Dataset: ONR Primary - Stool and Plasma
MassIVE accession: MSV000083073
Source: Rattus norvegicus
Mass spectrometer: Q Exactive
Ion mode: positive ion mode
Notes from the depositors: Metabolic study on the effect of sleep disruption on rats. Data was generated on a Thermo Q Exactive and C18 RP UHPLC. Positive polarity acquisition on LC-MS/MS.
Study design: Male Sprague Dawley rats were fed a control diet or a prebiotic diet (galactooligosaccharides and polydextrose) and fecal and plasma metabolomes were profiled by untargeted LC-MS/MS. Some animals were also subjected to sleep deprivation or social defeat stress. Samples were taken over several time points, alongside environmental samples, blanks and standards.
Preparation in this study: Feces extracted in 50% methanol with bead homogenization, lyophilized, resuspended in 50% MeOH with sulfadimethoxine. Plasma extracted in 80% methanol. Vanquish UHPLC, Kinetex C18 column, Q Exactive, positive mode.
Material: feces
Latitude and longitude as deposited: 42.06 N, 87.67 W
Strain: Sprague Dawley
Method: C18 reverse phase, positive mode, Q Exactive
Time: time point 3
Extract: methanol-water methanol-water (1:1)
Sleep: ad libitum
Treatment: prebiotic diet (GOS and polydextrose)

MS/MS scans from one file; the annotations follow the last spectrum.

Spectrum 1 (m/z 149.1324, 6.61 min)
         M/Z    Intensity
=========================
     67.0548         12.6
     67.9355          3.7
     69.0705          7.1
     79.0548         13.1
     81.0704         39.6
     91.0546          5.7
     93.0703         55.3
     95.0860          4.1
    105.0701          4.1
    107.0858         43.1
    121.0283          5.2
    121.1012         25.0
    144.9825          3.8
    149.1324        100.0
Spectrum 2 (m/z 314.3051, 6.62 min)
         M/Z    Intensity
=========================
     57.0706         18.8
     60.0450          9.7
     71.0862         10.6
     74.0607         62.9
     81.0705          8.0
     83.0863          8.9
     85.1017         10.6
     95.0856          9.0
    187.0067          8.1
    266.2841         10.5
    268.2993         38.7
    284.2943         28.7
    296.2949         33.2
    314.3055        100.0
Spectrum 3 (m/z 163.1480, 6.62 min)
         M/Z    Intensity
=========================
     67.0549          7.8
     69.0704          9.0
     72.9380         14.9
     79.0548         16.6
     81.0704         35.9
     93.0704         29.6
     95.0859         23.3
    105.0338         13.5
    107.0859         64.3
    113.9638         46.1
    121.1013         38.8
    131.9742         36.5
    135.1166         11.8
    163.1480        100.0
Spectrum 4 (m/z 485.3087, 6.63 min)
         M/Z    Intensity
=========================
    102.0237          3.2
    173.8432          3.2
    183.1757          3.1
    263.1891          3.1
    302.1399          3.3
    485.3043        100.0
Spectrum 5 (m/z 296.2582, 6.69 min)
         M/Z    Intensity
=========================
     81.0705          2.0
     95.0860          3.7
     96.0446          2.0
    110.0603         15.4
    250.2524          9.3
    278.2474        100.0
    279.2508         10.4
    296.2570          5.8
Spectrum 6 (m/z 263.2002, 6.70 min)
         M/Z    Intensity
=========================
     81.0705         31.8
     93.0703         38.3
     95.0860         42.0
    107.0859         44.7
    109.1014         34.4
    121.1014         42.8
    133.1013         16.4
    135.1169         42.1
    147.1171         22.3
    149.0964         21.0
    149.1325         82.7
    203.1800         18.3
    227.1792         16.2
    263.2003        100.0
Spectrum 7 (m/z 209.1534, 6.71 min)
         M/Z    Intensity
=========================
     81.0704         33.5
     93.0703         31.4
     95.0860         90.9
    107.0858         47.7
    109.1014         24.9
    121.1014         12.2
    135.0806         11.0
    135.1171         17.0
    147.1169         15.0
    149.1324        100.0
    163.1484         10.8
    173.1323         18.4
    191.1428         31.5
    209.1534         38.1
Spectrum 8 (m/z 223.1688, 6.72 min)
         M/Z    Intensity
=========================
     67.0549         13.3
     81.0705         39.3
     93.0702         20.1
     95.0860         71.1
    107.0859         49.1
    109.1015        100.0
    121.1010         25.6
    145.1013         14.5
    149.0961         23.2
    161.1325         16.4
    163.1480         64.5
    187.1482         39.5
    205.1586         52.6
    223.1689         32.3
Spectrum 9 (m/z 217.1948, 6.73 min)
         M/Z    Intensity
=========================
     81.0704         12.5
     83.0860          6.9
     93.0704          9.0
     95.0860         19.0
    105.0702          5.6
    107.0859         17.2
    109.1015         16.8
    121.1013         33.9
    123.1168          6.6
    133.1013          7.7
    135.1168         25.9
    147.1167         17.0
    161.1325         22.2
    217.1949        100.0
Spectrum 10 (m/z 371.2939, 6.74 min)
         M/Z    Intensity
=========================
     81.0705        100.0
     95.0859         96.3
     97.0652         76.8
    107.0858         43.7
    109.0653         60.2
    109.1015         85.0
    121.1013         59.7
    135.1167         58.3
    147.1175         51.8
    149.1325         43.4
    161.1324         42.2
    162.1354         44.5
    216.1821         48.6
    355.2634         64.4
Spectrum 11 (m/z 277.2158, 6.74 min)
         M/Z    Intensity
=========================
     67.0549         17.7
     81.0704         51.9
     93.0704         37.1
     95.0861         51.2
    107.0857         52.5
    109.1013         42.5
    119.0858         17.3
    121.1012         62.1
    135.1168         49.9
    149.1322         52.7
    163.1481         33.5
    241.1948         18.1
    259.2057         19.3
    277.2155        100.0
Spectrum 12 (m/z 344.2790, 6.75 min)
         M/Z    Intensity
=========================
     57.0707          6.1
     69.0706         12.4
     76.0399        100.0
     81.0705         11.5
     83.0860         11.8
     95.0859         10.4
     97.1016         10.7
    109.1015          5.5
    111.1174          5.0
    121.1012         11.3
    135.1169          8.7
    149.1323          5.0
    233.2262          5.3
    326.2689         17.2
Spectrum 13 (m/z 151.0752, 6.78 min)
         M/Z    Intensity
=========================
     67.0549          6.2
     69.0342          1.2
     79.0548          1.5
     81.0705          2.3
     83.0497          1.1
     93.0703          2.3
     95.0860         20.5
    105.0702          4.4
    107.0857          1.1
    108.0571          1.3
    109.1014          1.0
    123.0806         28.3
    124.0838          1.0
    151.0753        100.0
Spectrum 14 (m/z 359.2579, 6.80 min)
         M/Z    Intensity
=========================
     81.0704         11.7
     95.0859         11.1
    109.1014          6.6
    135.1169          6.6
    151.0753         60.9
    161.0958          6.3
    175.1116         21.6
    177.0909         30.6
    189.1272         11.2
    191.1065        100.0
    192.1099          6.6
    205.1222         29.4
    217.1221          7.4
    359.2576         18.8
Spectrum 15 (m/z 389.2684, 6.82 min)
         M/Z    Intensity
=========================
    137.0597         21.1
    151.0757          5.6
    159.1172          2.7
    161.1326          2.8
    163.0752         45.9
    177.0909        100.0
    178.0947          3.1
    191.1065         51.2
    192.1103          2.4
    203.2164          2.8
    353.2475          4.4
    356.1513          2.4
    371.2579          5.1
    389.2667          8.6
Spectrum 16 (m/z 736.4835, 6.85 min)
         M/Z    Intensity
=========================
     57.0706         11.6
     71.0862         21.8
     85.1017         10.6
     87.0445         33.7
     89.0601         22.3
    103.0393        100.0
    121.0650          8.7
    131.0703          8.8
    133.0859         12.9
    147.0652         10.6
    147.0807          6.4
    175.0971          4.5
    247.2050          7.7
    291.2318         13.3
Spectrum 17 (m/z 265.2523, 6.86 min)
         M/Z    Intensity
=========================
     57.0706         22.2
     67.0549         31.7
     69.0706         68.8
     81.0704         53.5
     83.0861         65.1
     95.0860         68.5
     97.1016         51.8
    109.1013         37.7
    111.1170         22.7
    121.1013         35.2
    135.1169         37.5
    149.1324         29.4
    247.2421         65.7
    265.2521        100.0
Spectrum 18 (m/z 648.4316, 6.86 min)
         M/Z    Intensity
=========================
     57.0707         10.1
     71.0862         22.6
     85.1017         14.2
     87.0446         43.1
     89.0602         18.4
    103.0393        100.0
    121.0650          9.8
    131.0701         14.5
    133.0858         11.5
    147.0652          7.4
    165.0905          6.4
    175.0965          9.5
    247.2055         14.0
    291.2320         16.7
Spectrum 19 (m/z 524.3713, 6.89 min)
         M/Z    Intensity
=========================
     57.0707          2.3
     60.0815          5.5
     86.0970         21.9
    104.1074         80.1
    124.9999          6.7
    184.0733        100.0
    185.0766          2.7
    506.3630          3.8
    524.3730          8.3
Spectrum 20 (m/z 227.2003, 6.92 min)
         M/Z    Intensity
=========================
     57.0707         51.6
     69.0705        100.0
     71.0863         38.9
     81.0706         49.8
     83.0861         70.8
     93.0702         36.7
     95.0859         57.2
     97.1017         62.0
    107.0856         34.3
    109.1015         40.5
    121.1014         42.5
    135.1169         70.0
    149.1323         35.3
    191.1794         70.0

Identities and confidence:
1 (149.1324): Ion formula C11H17+; adduct and structure open. Confidence 1.00.
Peak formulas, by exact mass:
149.1324 C11H17+ (precursor)
121.1012 C9H13+ loss of C2H4
107.0858 C8H11+ loss of C3H6
105.0701 C8H9+ loss of C3H8
95.0860 C7H11+ loss of C4H6
93.0703 C7H9+ loss of C4H8
91.0546 C7H7+ loss of C4H10
81.0704 C6H9+ loss of C5H8
79.0548 C6H7+ loss of C5H10
69.0705 C5H9+ loss of C6H8
67.0548 C5H7+ loss of C6H10
2 (314.3051): Ion formula C19H40NO2+; adduct and structure open. Confidence 0.99.
Peak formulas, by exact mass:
314.3055 C19H40NO2+ (precursor)
296.2949 C19H38NO+ loss of H2O
284.2943 C18H38NO+ loss of CH2O
268.2993 C18H38N+ loss of CH2O2
266.2841 C18H36N+ loss of CH4O2
95.0856 C7H11+
85.1017 C6H13+
83.0863 C6H11+
81.0705 C6H9+
74.0607 C3H8NO+
71.0862 C5H11+
60.0450 C2H6NO+
57.0706 C4H9+
Structure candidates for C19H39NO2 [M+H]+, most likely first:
2-amino-1-hydroxynonadecan-3-one, CCCCCCCCCCCCCCCCC(=O)C(N)CO, p=6%
CCCCCCCCCCCCCCCC(=O)C(CO)NC (in silico), p=4%
something else, p=90%
3 (163.1480): Ion formula C12H19+; adduct and structure open.
Peak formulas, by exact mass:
163.1480 C12H19+ (precursor)
135.1166 C10H15+ loss of C2H4
121.1013 C9H13+ loss of C3H6
107.0859 C8H11+ loss of C4H8
95.0859 C7H11+ loss of C5H8
93.0704 C7H9+ loss of C5H10
81.0704 C6H9+ loss of C6H10
79.0548 C6H7+ loss of C6H12
69.0704 C5H9+ loss of C7H10
67.0549 C5H7+ loss of C7H12
4 (485.3087): Not annotated.
5 (296.2582): C18H34NO2+; most likely C18H33NO2 as [M+H]+. No structure assigned.
Peak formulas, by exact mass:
296.2570 C18H34NO2+ (precursor)
278.2474 C18H32NO+ loss of H2O
250.2524 C17H32N+ loss of CH2O2
110.0603 C6H8NO+
6 (263.2002): Ion formula C17H27O2+; adduct and structure open.
Peak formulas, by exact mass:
263.2003 C17H27O2+ (precursor)
227.1792 C17H23+ loss of 2 H2O
203.1800 C15H23+ loss of C2H4O2
149.1325 C11H17+
149.0964 C10H13O+
147.1171 C11H15+
135.1169 C10H15+
133.1013 C10H13+
121.1014 C9H13+
109.1014 C8H13+
107.0859 C8H11+
95.0860 C7H11+
93.0703 C7H9+
81.0705 C6H9+
7 (209.1534): Ion formula C13H21O2+; adduct and structure open. Confidence 1.00.
Peak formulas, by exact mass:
209.1534 C13H21O2+ (precursor)
191.1428 C13H19O+ loss of H2O
173.1323 C13H17+ loss of 2 H2O
163.1484 C12H19+ loss of CH2O2
149.1324 C11H17+ loss of C2H4O2
147.1169 C11H15+ loss of C2H6O2
135.1171 C10H15+ loss of C3H6O2
135.0806 C9H11O+ loss of C4H10O
121.1014 C9H13+ loss of C4H8O2
109.1014 C8H13+
107.0858 C8H11+
95.0860 C7H11+
93.0703 C7H9+
81.0704 C6H9+
8 (223.1688): Ion formula C14H23O2+; adduct and structure open.
Peak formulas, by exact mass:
223.1689 C14H23O2+ (precursor)
205.1586 C14H21O+ loss of H2O
187.1482 C14H19+ loss of 2 H2O
163.1480 C12H19+ loss of C2H4O2
161.1325 C12H17+ loss of C2H6O2
149.0961 C10H13O+ loss of C4H10O
145.1013 C11H13+ loss of C3H10O2
121.1010 C9H13+
109.1015 C8H13+
107.0859 C8H11+
95.0860 C7H11+
93.0702 C7H9+
81.0705 C6H9+
67.0549 C5H7+
9 (217.1948): Ion formula C16H25+; adduct and structure open.
Peak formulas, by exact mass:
217.1949 C16H25+ (precursor)
161.1325 C12H17+ loss of C4H8
147.1167 C11H15+ loss of C5H10
135.1168 C10H15+ loss of C6H10
133.1013 C10H13+ loss of C6H12
123.1168 C9H15+ loss of C7H10
121.1013 C9H13+ loss of C7H12
109.1015 C8H13+
107.0859 C8H11+
105.0702 C8H9+
95.0860 C7H11+
93.0704 C7H9+
83.0860 C6H11+
81.0704 C6H9+
10 (371.2939): Ion formula C25H39O2+; adduct and structure open.
Peak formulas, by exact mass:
355.2634 C24H35O2+ loss of CH4
161.1324 C12H17+
149.1325 C11H17+
147.1175 C11H15+
135.1167 C10H15+
121.1013 C9H13+
109.1015 C8H13+
109.0653 C7H9O+
107.0858 C8H11+
97.0652 C6H9O+
95.0859 C7H11+
81.0705 C6H9+
11 (277.2158): Ion formula C18H29O2+; adduct and structure open. Likely class: Fatty Acyls. Confidence 1.00.
Peak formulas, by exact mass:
277.2155 C18H29O2+ (precursor)
259.2057 C18H27O+ loss of H2O
241.1948 C18H25+ loss of 2 H2O
163.1481 C12H19+
149.1322 C11H17+
135.1168 C10H15+
121.1012 C9H13+
119.0858 C9H11+
109.1013 C8H13+
107.0857 C8H11+
95.0861 C7H11+
93.0704 C7H9+
81.0704 C6H9+
67.0549 C5H7+
12 (344.2790): Ion formula C19H38NO4+; adduct and structure open. Likely class: Carboxylic acids and derivatives.
Peak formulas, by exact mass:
326.2689 C19H36NO3+ loss of H2O
233.2262 C17H29+
149.1323 C11H17+
135.1169 C10H15+
121.1012 C9H13+
111.1174 C8H15+
109.1015 C8H13+
97.1016 C7H13+
95.0859 C7H11+
83.0860 C6H11+
81.0705 C6H9+
76.0399 C2H6NO2+
69.0706 C5H9+
57.0707 C4H9+
13 (151.0752): Ion formula C9H11O2+; adduct and structure open. Confidence 1.00.
Peak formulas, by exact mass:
151.0753 C9H11O2+ (precursor)
123.0806 C8H11O+ loss of CO
105.0702 C8H9+ loss of CH2O2
95.0860 C7H11+ loss of C2O2
93.0703 C7H9+ loss of C2H2O2
83.0497 C5H7O+ loss of C4H4O
81.0705 C6H9+ loss of C3H2O2
79.0548 C6H7+ loss of C3H4O2
69.0342 C4H5O+ loss of C5H6O
67.0549 C5H7+ loss of C4H4O2
14 (359.2579): Ion formula C23H35O3+; adduct and structure open.
Peak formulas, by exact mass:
359.2576 C23H35O3+ (precursor)
217.1221 C14H17O2+
205.1222 C13H17O2+
191.1065 C12H15O2+
189.1272 C13H17O+
177.0909 C11H13O2+
175.1116 C12H15O+
161.0958 C11H13O+
151.0753 C9H11O2+
135.1169 C10H15+
109.1014 C8H13+
95.0859 C7H11+
81.0704 C6H9+
15 (389.2684): Ion formula C24H37O4+; adduct and structure open. Confidence 0.96.
Peak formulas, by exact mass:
389.2667 C24H37O4+ (precursor)
371.2579 C24H35O3+ loss of H2O
353.2475 C24H33O2+ loss of 2 H2O
191.1065 C12H15O2+
177.0909 C11H13O2+
163.0752 C10H11O2+
151.0757 C9H11O2+
137.0597 C8H9O2+
16 (736.4835): C37H70NO13+; most likely C37H66O13 as [M+NH4]+. No structure assigned. Likely class: Phenol ethers.
Peak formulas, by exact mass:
291.2318 C19H31O2+
175.0971 C8H15O4+
147.0807 C10H11O+
147.0652 C6H11O4+
133.0859 C6H13O3+
131.0703 C6H11O3+
121.0650 C8H9O+
103.0393 C4H7O3+
89.0601 C4H9O2+
87.0445 C4H7O2+
85.1017 C6H13+
71.0862 C5H11+
57.0706 C4H9+
Structure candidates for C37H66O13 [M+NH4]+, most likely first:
CCCCCCCCCc1ccc(OCCOCCOCCOCCOCCOCCOCCOCCOCCOCCOCC(=O)O)cc1, p=45%
CCC(C)CCC(CC)c1ccc(OCCOCCOCCOCCOCCOCCOCCOCCOCCOCCOCC(=O)O)cc1, p=7%
something else, p=48%
17 (265.2523): C18H33O+; most likely C18H34O2 as [M+H-H2O]+. No structure assigned. Likely class: Fatty Acyls. Confidence 0.93.
Peak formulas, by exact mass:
265.2521 C18H33O+ (precursor)
247.2421 C18H31+ loss of H2O
149.1324 C11H17+
135.1169 C10H15+
121.1013 C9H13+
111.1170 C8H15+
109.1013 C8H13+
97.1016 C7H13+
95.0860 C7H11+
83.0861 C6H11+
81.0704 C6H9+
69.0706 C5H9+
67.0549 C5H7+
57.0706 C4H9+
18 (648.4316): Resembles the [M+NH4]+ spectrum of Nonoxynol-9 (CCCCCCCCCc1ccc(OCCOCCOCCOCCOCCOCCOCCOCCOCCO)cc1, m/z 634.4525); the precursor differs by +O -H2. So [M+NH4]+ of C33H58O11. Probably CH2 oxidized to a carbonyl; the site is not known. The formula is firmer than the structure.
Peak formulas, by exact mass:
291.2320 C19H31O2+
247.2055 C17H27O+
175.0965 C8H15O4+
165.0905 C10H13O2+
147.0652 C6H11O4+
133.0858 C6H13O3+
131.0701 C6H11O3+
121.0650 C8H9O+
103.0393 C4H7O3+
89.0602 C4H9O2+
87.0446 C4H7O2+
85.1017 C6H13+
71.0862 C5H11+
57.0707 C4H9+
19 (524.3713): lysophosphatidylcholine; LPC 18:0; C26H54NO7P; [M+H]+.
Peak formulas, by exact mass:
524.3730 C26H55NO7P+ (precursor)
184.0733 C5H15NO4P+
124.9999 C2H6O4P+
104.1074 C5H14NO+
86.0970 C5H12N+
60.0815 C3H10N+
20 (227.2003): Ion formula C14H27O2+; adduct and structure open. Confidence 1.00.
Peak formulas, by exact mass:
191.1794 C14H23+ loss of 2 H2O
149.1323 C11H17+ loss of C3H10O2
121.1014 C9H13+
109.1015 C8H13+
107.0856 C8H11+
97.1017 C7H13+
95.0859 C7H11+
93.0702 C7H9+
83.0861 C6H11+
81.0706 C6H9+
71.0863 C5H11+
69.0705 C5H9+
57.0707 C4H9+
